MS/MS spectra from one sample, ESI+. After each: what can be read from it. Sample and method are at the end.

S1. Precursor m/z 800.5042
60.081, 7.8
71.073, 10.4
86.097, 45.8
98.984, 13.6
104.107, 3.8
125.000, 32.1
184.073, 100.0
Ion formula C42H75NO11P+; adduct and structure open. Class: Glycerophospholipids. Estimated probability 0.90. RT = 14.3 min.
Annotated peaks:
  60.081 C3H10N+
  86.097 C5H12N+
  98.984 H4O4P+
  125.000 C2H6O4P+
  184.073 C5H15NO4P+

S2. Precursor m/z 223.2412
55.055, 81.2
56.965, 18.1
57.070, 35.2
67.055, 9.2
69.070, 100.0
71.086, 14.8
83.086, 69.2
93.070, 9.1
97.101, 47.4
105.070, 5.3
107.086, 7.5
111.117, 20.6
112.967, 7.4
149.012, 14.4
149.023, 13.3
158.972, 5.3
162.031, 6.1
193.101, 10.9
Ion formula C16H31+; adduct and structure open. Estimated probability 1.00. RT = 14.4 min.
Annotated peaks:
  55.055 C4H7+
  57.070 C4H9+
  67.055 C5H7+
  69.070 C5H9+
  71.086 C5H11+
  83.086 C6H11+
  97.101 C7H13+
  111.117 C8H15+

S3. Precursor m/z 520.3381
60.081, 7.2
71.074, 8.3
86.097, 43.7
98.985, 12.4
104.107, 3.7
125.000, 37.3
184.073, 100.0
Level 3: LPC 18:2 | C26H50NO7P | [M+H]+. RT = 14.4 min.
Annotated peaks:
  60.081 C3H10N+
  86.097 C5H12N+
  98.985 H4O4P+
  125.000 C2H6O4P+
  184.073 C5H15NO4P+

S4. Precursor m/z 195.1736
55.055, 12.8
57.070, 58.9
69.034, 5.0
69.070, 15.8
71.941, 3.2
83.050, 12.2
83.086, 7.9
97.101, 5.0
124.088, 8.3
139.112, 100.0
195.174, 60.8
Ion C13H23O+, likely [M+H]+ of C13H22O; structure open. Estimated probability 0.89. RT = 14.5 min.
Annotated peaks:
  55.055 C4H7+
  57.070 C4H9+
  69.034 C4H5O+
  69.070 C5H9+
  83.050 C5H7O+
  83.086 C6H11+
  97.101 C7H13+ (loss of C6H10O)
  139.112 C9H15O+ (loss of C4H8)
  195.174 C13H23O+ precursor

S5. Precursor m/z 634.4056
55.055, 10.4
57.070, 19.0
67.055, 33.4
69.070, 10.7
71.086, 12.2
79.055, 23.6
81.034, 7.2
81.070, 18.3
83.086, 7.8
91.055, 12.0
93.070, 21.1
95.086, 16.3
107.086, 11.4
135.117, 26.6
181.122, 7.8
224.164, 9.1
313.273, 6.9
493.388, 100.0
Ion formula C32H61NO9P+; adduct and structure open. Class: Glycerophospholipids. Estimated probability 0.99. RT = 14.5 min.
Annotated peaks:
  55.055 C4H7+
  57.070 C4H9+
  67.055 C5H7+
  69.070 C5H9+
  71.086 C5H11+
  79.055 C6H7+
  81.034 C5H5O+
  81.070 C6H9+
  83.086 C6H11+
  91.055 C7H7+
  93.070 C7H9+
  95.086 C7H11+
  107.086 C8H11+
  135.117 C10H15+
  181.122 C11H17O2+
  224.164 C13H22NO2+
  493.388 C30H53O5+

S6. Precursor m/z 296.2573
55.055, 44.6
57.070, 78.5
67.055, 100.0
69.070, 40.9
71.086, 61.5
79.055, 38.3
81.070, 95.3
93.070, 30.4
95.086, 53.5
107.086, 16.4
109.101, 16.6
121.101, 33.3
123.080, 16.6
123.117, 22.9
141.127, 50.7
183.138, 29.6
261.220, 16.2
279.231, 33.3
Ion formula C18H34NO2+; adduct and structure open. Estimated probability 1.00. RT = 14.5 min.
Annotated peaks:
  55.055 C4H7+
  57.070 C4H9+
  67.055 C5H7+
  69.070 C5H9+
  71.086 C5H11+
  79.055 C6H7+
  81.070 C6H9+
  93.070 C7H9+
  95.086 C7H11+
  107.086 C8H11+
  109.101 C8H13+
  121.101 C9H13+
  123.080 C8H11O+
  123.117 C9H15+
  141.127 C9H17O+
  183.138 C11H19O2+
  279.231 C18H31O2+ (loss of NH3)

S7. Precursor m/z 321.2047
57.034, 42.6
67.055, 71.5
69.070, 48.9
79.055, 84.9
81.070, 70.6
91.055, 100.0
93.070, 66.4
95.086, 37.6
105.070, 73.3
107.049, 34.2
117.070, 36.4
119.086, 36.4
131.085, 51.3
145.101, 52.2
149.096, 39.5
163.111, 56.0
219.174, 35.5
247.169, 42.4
Ion formula C19H29O4+; adduct and structure open. Estimated probability 1.00. RT = 14.5 min.
Annotated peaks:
  57.034 C3H5O+
  67.055 C5H7+
  69.070 C5H9+
  79.055 C6H7+
  81.070 C6H9+
  91.055 C7H7+
  93.070 C7H9+
  95.086 C7H11+
  105.070 C8H9+
  107.049 C7H7O+
  117.070 C9H9+
  119.086 C9H11+
  131.085 C10H11+
  145.101 C11H13+
  149.096 C10H13O+
  163.111 C11H15O+
  247.169 C16H23O2+ (loss of C3H6O2)

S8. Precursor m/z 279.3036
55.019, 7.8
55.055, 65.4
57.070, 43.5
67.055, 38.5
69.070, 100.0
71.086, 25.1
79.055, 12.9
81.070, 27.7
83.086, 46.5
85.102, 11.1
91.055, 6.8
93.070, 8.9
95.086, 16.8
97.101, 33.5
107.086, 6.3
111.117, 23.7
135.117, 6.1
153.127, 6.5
Ion formula C20H39+; adduct and structure open. Estimated probability 1.00. RT = 14.5 min.
Annotated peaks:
  55.055 C4H7+
  57.070 C4H9+
  67.055 C5H7+
  69.070 C5H9+
  71.086 C5H11+
  81.070 C6H9+
  83.086 C6H11+
  85.102 C6H13+
  95.086 C7H11+
  97.101 C7H13+
  111.117 C8H15+

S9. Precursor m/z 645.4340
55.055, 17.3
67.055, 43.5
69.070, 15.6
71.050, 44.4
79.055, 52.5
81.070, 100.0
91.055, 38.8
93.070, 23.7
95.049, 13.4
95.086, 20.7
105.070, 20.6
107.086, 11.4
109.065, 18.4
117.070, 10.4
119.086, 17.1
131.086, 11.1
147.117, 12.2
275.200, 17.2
Ion formula C38H61O8+; adduct and structure open. Estimated probability 0.93. RT = 14.7 min.
Annotated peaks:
  55.055 C4H7+
  67.055 C5H7+
  69.070 C5H9+
  71.050 C4H7O+
  79.055 C6H7+
  81.070 C6H9+
  91.055 C7H7+
  93.070 C7H9+
  95.049 C6H7O+
  95.086 C7H11+
  105.070 C8H9+
  107.086 C8H11+
  109.065 C7H9O+
  117.070 C9H9+
  119.086 C9H11+
  131.086 C10H11+
  147.117 C11H15+
  275.200 C18H27O2+

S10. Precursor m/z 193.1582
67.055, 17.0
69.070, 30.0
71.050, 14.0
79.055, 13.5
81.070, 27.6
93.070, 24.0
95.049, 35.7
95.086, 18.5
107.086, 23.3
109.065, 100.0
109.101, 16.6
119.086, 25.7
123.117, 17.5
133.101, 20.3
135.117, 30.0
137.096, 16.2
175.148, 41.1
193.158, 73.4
Ion formula C13H21O+; adduct and structure open. Estimated probability 1.00. RT = 14.7 min.
Annotated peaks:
  67.055 C5H7+
  69.070 C5H9+
  71.050 C4H7O+
  79.055 C6H7+
  81.070 C6H9+
  93.070 C7H9+
  95.049 C6H7O+ (loss of C7H14)
  95.086 C7H11+ (loss of C6H10O)
  107.086 C8H11+ (loss of C5H10O)
  109.065 C7H9O+ (loss of C6H12)
  109.101 C8H13+ (loss of C5H8O)
  119.086 C9H11+ (loss of C4H10O)
  123.117 C9H15+ (loss of C4H6O)
  133.101 C10H13+ (loss of C3H8O)
  135.117 C10H15+ (loss of C3H6O)
  137.096 C9H13O+ (loss of C4H8)
  175.148 C13H19+ (loss of H2O)
  193.158 C13H21O+ precursor
Structure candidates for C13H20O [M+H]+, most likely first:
  0.39 Ionone, CC(=O)C=CC1C(C)=CCCC1(C)C
  0.10 pseudoionone, CC(=O)C=CC=C(C)CCC=C(C)C
  0.04 7-methyl-4-propan-2-yl-1,3,3a,4,5,7a-hexahydroinden-2-one, CC1=CCC(C(C)C)C2CC(=O)CC12
  0.47 something else

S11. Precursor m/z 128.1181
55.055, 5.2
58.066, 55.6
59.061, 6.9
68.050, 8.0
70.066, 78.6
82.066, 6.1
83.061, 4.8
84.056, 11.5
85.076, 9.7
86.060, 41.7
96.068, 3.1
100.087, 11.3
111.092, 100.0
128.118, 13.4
Ion formula C6H14N3+; adduct and structure open. Estimated probability 1.00. RT = 14.8 min.
Annotated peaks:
  55.055 C4H7+ (loss of C2H7N3)
  58.066 C3H8N+ (loss of C3H6N2)
  59.061 C2H7N2+ (loss of C4H7N)
  68.050 C4H6N+ (loss of C2H8N2)
  70.066 C4H8N+ (loss of C2H6N2)
  82.066 C5H8N+ (loss of CH6N2)
  83.061 C4H7N2+ (loss of C2H7N)
  84.056 C3H6N3+ (loss of C3H8)
  85.076 C4H9N2+ (loss of C2H5N)
  100.087 C4H10N3+ (loss of C2H4)
  111.092 C6H11N2+ (loss of NH3)
  128.118 C6H14N3+ precursor
Structure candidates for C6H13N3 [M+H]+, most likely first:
  0.10 3-(3-aminopropylamino)propanenitrile, N#CCCNCCCN
  0.06 (2-methyl-1,4,5,6-tetrahydropyrimidin-6-yl)methanamine, CC1=NCCC(CN)N1
  0.84 something else

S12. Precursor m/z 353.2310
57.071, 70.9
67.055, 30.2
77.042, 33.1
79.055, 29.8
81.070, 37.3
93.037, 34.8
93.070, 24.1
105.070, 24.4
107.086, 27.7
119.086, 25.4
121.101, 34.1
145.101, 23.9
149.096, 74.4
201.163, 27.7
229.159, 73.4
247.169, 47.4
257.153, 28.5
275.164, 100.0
Ion formula C20H33O5+; adduct and structure open. Estimated probability 1.00. RT = 14.8 min.
Annotated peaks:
  57.071 C4H9+
  67.055 C5H7+
  79.055 C6H7+
  81.070 C6H9+
  93.070 C7H9+
  105.070 C8H9+
  107.086 C8H11+
  119.086 C9H11+
  121.101 C9H13+
  145.101 C11H13+
  149.096 C10H13O+
  201.163 C15H21+
  247.169 C16H23O2+
  257.153 C17H21O2+ (loss of C3H12O3)
  275.164 C17H23O3+ (loss of C3H10O2)

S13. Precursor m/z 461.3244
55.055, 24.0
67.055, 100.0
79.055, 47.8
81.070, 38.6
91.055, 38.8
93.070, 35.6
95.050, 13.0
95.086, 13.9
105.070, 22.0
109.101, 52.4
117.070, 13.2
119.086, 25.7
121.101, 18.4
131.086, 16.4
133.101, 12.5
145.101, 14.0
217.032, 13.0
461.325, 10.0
Ion formula C28H45O5+; adduct and structure open. Estimated probability 0.99. RT = 14.9 min.
Annotated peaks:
  55.055 C4H7+
  67.055 C5H7+
  79.055 C6H7+
  81.070 C6H9+
  91.055 C7H7+
  93.070 C7H9+
  95.050 C6H7O+
  95.086 C7H11+
  105.070 C8H9+
  109.101 C8H13+
  117.070 C9H9+
  119.086 C9H11+
  121.101 C9H13+
  131.086 C10H11+
  133.101 C10H13+
  145.101 C11H13+
  461.325 C28H45O5+ precursor

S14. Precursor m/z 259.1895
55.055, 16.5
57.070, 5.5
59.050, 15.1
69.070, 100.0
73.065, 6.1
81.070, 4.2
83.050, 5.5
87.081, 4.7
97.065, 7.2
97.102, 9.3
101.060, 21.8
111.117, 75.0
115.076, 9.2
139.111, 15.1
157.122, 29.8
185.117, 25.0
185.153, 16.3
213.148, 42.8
Ion C14H27O4+, likely [M+H]+ of C14H26O4; structure open. Class: Fatty Acyls. Estimated probability 0.99. RT = 14.9 min.
Annotated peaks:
  55.055 C4H7+
  57.070 C4H9+
  59.050 C3H7O+
  69.070 C5H9+
  73.065 C4H9O+
  81.070 C6H9+
  83.050 C5H7O+
  87.081 C5H11O+
  97.065 C6H9O+
  97.102 C7H13+
  101.060 C5H9O2+
  111.117 C8H15+
  115.076 C6H11O2+
  139.111 C9H15O+
  157.122 C9H17O2+
  185.117 C10H17O3+ (loss of C4H10O)
  185.153 C11H21O2+ (loss of C3H6O2)
  213.148 C12H21O3+ (loss of C2H6O)

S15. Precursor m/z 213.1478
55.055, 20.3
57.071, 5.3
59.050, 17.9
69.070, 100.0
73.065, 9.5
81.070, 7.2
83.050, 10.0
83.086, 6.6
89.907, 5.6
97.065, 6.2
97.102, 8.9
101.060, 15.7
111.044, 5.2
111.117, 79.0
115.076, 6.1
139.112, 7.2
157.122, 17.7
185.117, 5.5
Ion formula C12H21O3+; adduct and structure open. Estimated probability 1.00. RT = 14.9 min.
Annotated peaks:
  55.055 C4H7+
  57.071 C4H9+
  59.050 C3H7O+
  69.070 C5H9+
  73.065 C4H9O+
  81.070 C6H9+
  83.050 C5H7O+
  83.086 C6H11+
  97.065 C6H9O+
  97.102 C7H13+
  101.060 C5H9O2+
  111.044 C6H7O2+
  111.117 C8H15+
  115.076 C6H11O2+ (loss of C6H10O)
  139.112 C9H15O+ (loss of C3H6O2)
  157.122 C9H17O2+ (loss of C3H4O)
  185.117 C10H17O3+ (loss of C2H4)

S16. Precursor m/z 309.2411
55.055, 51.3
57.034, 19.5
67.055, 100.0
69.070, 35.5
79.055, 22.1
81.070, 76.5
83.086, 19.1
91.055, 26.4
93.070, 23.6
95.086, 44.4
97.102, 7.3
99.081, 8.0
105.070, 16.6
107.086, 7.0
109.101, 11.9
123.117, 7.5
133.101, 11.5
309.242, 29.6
Ion formula C19H33O3+; adduct and structure open. Estimated probability 1.00. RT = 15.0 min.
Annotated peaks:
  55.055 C4H7+
  57.034 C3H5O+
  67.055 C5H7+
  69.070 C5H9+
  79.055 C6H7+
  81.070 C6H9+
  83.086 C6H11+
  91.055 C7H7+
  93.070 C7H9+
  95.086 C7H11+
  97.102 C7H13+
  99.081 C6H11O+
  105.070 C8H9+
  107.086 C8H11+
  109.101 C8H13+
  123.117 C9H15+
  133.101 C10H13+
  309.242 C19H33O3+ precursor

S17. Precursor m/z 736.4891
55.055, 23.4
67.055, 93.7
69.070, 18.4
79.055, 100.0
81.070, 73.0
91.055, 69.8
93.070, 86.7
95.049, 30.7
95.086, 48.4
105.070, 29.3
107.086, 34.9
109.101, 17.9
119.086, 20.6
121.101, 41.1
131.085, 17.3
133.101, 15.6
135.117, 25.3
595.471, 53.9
Lipid: PE 36:6 (C41H70NO8P, [M+H]+). RT = 15.0 min.
Annotated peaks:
  55.055 C4H7+
  67.055 C5H7+
  69.070 C5H9+
  79.055 C6H7+
  81.070 C6H9+
  91.055 C7H7+
  93.070 C7H9+
  95.049 C6H7O+
  95.086 C7H11+
  105.070 C8H9+
  107.086 C8H11+
  109.101 C8H13+
  119.086 C9H11+
  121.101 C9H13+
  131.085 C10H11+
  133.101 C10H13+
  135.117 C10H15+

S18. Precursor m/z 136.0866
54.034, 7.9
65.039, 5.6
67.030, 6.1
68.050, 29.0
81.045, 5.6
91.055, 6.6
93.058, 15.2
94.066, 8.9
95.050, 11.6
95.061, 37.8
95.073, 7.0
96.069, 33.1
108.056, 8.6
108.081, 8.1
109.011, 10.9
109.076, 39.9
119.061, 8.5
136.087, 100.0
Ion formula C7H10N3+; adduct and structure open. Estimated probability 1.00. RT = 15.0 min.
Annotated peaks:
  54.034 C3H4N+ (loss of C4H6N2)
  65.039 C5H5+ (loss of C2H5N3)
  67.030 C3H3N2+ (loss of C4H7N)
  68.050 C4H6N+ (loss of C3H4N2)
  81.045 C4H5N2+ (loss of C3H5N)
  93.058 C6H7N+•
  94.066 C6H8N+ (loss of CH2N2)
  95.061 C5H7N2+ (loss of C2H3N)
  108.056 C5H6N3+ (loss of C2H4)
  109.076 C6H9N2+ (loss of HCN)
  119.061 C7H7N2+ (loss of NH3)
  136.087 C7H10N3+ precursor

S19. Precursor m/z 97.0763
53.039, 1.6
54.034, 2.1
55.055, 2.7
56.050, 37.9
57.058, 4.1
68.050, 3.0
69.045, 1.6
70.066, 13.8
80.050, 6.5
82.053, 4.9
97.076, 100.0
Ion formula C5H9N2+; adduct and structure open. Estimated probability 1.00. RT = 15.0 min.
Annotated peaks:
  53.039 C4H5+ (loss of CH4N2)
  54.034 C3H4N+ (loss of C2H5N)
  55.055 C4H7+ (loss of CH2N2)
  56.050 C3H6N+ (loss of C2H3N)
  68.050 C4H6N+ (loss of CH3N)
  69.045 C3H5N2+ (loss of C2H4)
  70.066 C4H8N+ (loss of HCN)
  80.050 C5H6N+ (loss of NH3)
  97.076 C5H9N2+ precursor

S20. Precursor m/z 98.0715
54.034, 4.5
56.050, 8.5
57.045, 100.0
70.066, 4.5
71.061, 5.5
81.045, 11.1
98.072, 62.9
Ion formula C4H8N3+; adduct and structure open. Estimated probability 0.99. RT = 15.0 min.
Annotated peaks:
  54.034 C3H4N+ (loss of CH4N2)
  56.050 C3H6N+ (loss of CH2N2)
  57.045 C2H5N2+ (loss of C2H3N)
  71.061 C3H7N2+ (loss of HCN)
  81.045 C4H5N2+ (loss of NH3)
  98.072 C4H8N3+ precursor

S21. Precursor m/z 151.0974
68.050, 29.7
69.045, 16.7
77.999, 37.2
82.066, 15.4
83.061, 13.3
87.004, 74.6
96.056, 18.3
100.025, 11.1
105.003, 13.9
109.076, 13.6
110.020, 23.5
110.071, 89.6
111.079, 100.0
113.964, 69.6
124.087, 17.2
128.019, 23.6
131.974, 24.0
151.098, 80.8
Ion formula C7H11N4+; adduct and structure open. Estimated probability 0.94. RT = 15.0 min.
Annotated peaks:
  68.050 C4H6N+ (loss of C3H5N3)
  69.045 C3H5N2+ (loss of C4H6N2)
  82.066 C5H8N+ (loss of C2H3N3)
  83.061 C4H7N2+ (loss of C3H4N2)
  96.056 C4H6N3+ (loss of C3H5N)
  109.076 C6H9N2+ (loss of CH2N2)
  110.071 C5H8N3+ (loss of C2H3N)
  124.087 C6H10N3+ (loss of HCN)
  151.098 C7H11N4+ precursor

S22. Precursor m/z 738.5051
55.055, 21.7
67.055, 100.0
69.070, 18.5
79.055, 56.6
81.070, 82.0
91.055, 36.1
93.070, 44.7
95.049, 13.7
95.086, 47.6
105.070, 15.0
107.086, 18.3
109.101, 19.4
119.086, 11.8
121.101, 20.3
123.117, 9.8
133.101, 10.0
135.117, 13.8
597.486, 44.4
Fragments are those of a phosphatidylethanolamine. Mass fits PE 36:5, C41H72NO8P, as [M+H]+. RT = 15.1 min.
Annotated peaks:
  55.055 C4H7+
  67.055 C5H7+
  69.070 C5H9+
  79.055 C6H7+
  81.070 C6H9+
  91.055 C7H7+
  93.070 C7H9+
  95.049 C6H7O+
  95.086 C7H11+
  105.070 C8H9+
  107.086 C8H11+
  109.101 C8H13+
  119.086 C9H11+
  121.101 C9H13+
  123.117 C9H15+
  133.101 C10H13+
  135.117 C10H15+

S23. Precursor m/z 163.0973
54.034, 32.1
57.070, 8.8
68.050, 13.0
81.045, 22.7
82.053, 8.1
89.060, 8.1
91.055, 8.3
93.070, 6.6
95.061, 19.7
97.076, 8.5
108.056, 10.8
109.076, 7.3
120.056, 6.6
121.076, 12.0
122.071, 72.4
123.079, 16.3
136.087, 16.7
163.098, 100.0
Ion formula C8H11N4+; adduct and structure open. Estimated probability 1.00. RT = 15.1 min.
Annotated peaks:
  54.034 C3H4N+
  57.070 C4H9+
  68.050 C4H6N+ (loss of C4H5N3)
  81.045 C4H5N2+ (loss of C4H6N2)
  95.061 C5H7N2+ (loss of C3H4N2)
  97.076 C5H9N2+ (loss of C3H2N2)
  108.056 C5H6N3+ (loss of C3H5N)
  109.076 C6H9N2+ (loss of C2H2N2)
  120.056 C6H6N3+ (loss of C2H5N)
  121.076 C7H9N2+ (loss of CH2N2)
  122.071 C6H8N3+ (loss of C2H3N)
  123.079 C6H9N3+•
  136.087 C7H10N3+ (loss of HCN)
  163.098 C8H11N4+ precursor

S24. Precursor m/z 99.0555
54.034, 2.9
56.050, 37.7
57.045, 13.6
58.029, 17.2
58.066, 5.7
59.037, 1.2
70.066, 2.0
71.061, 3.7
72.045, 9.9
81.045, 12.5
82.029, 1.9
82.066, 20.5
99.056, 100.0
Ion formula C4H7N2O+; adduct and structure open. Estimated probability 1.00. RT = 15.2 min.
Annotated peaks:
  54.034 C3H4N+ (loss of CH3NO)
  56.050 C3H6N+ (loss of HNCO)
  57.045 C2H5N2+ (loss of C2H2O)
  58.029 C2H4NO+ (loss of C2H3N)
  71.061 C3H7N2+ (loss of CO)
  72.045 C3H6NO+ (loss of HCN)
  81.045 C4H5N2+ (loss of H2O)
  82.029 C4H4NO+ (loss of NH3)
  99.056 C4H7N2O+ precursor

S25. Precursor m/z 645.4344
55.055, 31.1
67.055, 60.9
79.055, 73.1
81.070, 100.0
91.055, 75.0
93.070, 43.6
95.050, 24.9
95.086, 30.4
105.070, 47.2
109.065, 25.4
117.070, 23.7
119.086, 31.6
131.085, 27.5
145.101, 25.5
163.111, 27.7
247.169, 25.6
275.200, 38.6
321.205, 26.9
Ion formula C38H61O8+; adduct and structure open. Estimated probability 0.93. RT = 15.2 min.
Annotated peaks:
  55.055 C4H7+
  67.055 C5H7+
  79.055 C6H7+
  81.070 C6H9+
  91.055 C7H7+
  93.070 C7H9+
  95.050 C6H7O+
  95.086 C7H11+
  105.070 C8H9+
  109.065 C7H9O+
  117.070 C9H9+
  119.086 C9H11+
  131.085 C10H11+
  145.101 C11H13+
  163.111 C11H15O+
  247.169 C16H23O2+
  275.200 C18H27O2+
  321.205 C19H29O4+

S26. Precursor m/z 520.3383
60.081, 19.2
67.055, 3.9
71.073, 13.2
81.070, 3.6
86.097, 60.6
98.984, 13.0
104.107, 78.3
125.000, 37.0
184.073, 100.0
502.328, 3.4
[M+H]+ of LPC 18:2, C26H50NO7P (rule-based lipid annotation). RT = 15.2 min.
Annotated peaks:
  60.081 C3H10N+
  86.097 C5H12N+
  98.984 H4O4P+
  104.107 C5H14NO+
  125.000 C2H6O4P+
  184.073 C5H15NO4P+

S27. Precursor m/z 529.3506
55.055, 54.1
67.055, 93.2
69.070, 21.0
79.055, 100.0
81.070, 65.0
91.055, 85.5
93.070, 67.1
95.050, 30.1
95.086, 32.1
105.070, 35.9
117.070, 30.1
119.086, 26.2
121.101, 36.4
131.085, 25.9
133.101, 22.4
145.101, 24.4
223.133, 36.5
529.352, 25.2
Ion formula C32H49O6+; adduct and structure open. Estimated probability 0.98. RT = 15.2 min.
Annotated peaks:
  55.055 C4H7+
  67.055 C5H7+
  69.070 C5H9+
  79.055 C6H7+
  81.070 C6H9+
  91.055 C7H7+
  93.070 C7H9+
  95.050 C6H7O+
  95.086 C7H11+
  105.070 C8H9+
  117.070 C9H9+
  119.086 C9H11+
  121.101 C9H13+
  131.085 C10H11+
  133.101 C10H13+
  145.101 C11H13+
  223.133 C13H19O3+
  529.352 C32H49O6+ precursor

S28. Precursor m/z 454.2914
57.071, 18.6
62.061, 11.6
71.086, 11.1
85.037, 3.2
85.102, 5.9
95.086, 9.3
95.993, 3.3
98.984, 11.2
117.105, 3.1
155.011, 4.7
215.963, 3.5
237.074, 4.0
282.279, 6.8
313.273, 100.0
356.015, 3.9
LPE 16:0, C21H44NO7P, [M+H]+; lysophosphatidylethanolamine by its class-specific fragments. RT = 15.2 min.
Annotated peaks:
  57.071 C4H9+
  62.061 C2H8NO+
  71.086 C5H11+
  85.102 C6H13+
  95.086 C7H11+
  98.984 H4O4P+
  155.011 C3H8O5P+
  282.279 C18H36NO+
  313.273 C19H37O3+

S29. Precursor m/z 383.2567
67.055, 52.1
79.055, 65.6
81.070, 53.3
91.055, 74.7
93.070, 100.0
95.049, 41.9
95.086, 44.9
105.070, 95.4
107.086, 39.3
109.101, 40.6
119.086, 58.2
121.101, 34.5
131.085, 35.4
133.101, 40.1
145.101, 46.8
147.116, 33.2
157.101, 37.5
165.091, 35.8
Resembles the [M+H-H2O]+ spectrum of 5-[2-(furan-3-yl)ethyl]-8-hydroxy-5,6,8a-trimethyl-3,4,4a,6,7,8-hexahydronaphthalene-1-carboxylic acid (CC1CC(O)C2(C)C(C(=O)O)=CCCC2C1(C)CCc1ccoc1, m/z 315.1955); the precursor differs by +C5H8. 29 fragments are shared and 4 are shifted. That gives C25H35O3+. The scaffold is a hypothesis. RT = 15.2 min.
Annotated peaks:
  67.055 C5H7+
  79.055 C6H7+
  81.070 C6H9+
  91.055 C7H7+
  93.070 C7H9+
  95.049 C6H7O+
  95.086 C7H11+
  105.070 C8H9+
  107.086 C8H11+
  109.101 C8H13+
  119.086 C9H11+
  121.101 C9H13+
  131.085 C10H11+
  133.101 C10H13+
  145.101 C11H13+
  147.116 C11H15+
  157.101 C12H13+

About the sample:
Species: Arabidopsis thaliana
MS platform: Q Exactive
Sample metadata: setting: ambient light; treatment: wounding; time: 1 h after wounding; extract: methanol-water (1:1); method: C18 reverse phase, positive ESI, Q Exactive; material: leaves; genotype: wild type (Col)
Project: Athaliana WT mutant 0-6h positive mode
